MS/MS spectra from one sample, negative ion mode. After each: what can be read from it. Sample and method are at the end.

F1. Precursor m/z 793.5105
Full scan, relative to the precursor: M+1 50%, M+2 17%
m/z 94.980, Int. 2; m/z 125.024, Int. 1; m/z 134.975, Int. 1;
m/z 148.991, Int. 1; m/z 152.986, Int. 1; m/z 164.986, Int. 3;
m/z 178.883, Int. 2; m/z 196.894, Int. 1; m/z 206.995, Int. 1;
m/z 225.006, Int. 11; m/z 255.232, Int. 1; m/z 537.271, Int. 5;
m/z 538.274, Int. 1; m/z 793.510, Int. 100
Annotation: SQDG 32:0, C41H78O12S, [M-H]-; sulfoquinovosyldiacylglycerol by its class-specific fragments. Sum composition; the individual chains are not resolved. It comes off at 336 s. CE 30.
Assigned peaks: m/z 94.980 CH3O3S- | m/z 125.024 C6H5O3- | m/z 134.975 C3H3O4S- | m/z 148.991 C4H5O4S- | m/z 152.986 C3H5O5S- | m/z 164.986 C4H5O5S- | m/z 206.995 C6H7O6S- | m/z 225.006 C6H9O7S- | m/z 255.232 C16H31O2- | m/z 537.271 C25H45O10S- | m/z 793.510 C41H77O12S- (precursor)

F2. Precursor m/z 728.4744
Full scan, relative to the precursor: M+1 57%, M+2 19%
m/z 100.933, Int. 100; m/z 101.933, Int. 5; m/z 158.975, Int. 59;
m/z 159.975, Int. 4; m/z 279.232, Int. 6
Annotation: No annotation. It comes off at 334 s. CE 30.

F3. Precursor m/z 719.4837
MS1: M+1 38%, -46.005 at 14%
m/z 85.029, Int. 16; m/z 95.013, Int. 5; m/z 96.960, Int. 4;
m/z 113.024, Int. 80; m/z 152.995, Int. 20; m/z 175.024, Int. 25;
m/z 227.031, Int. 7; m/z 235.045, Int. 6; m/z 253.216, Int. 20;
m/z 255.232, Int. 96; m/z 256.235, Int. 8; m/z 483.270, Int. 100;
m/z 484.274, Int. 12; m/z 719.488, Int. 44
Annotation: Lipid: PG 16:0_16:1 (C38H73O10P, [M-H]-). Chain lengths come from the fragments; sn-positions and double-bond positions are open. It comes off at 335 s. CE 30.
Assigned peaks: m/z 85.029 C4H5O2- | m/z 95.013 C5H3O2- | m/z 113.024 C5H5O3- | m/z 152.995 C3H6O5P- | m/z 175.024 C6H7O6- | m/z 227.031 C6H12O7P- | m/z 253.216 C16H29O2- | m/z 255.232 C16H31O2- | m/z 483.270 C22H44O9P- | m/z 719.488 C38H72O10P- (precursor)

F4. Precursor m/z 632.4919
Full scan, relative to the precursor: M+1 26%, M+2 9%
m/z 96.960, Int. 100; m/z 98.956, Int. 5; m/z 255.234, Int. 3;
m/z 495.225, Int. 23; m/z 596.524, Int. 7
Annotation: Not annotated. It comes off at 335 s. CE 30.

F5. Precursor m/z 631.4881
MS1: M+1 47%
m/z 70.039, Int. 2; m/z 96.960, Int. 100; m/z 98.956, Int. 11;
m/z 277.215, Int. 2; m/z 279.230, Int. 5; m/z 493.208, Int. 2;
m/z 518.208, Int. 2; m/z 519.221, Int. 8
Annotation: Unassigned. It comes off at 336 s. CE 30.

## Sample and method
Source: Medicago sativa (alfalfa silage)
MS platform: Thermo Orbitrap Exploris 120
Preparation in this study: Freeze-dried silage extracted with methanol:acetonitrile:water (2:2:1) with internal standards, sonicated. Kinetex C18 UPLC, Orbitrap Exploris 120, positive and negative ESI, data-dependent MS/MS.
Study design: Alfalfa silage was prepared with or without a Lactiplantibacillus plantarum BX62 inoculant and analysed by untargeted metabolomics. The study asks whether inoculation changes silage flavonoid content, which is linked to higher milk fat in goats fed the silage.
Treatment: Lactiplantibacillus plantarum BX62 inoculation
Material: alfalfa silage
Method: negative mode
Sample: chromatography: Reversed phase; Phenomenex Kinetex HILIC (50 x 2.1 mm, 2.6 μm)
Title: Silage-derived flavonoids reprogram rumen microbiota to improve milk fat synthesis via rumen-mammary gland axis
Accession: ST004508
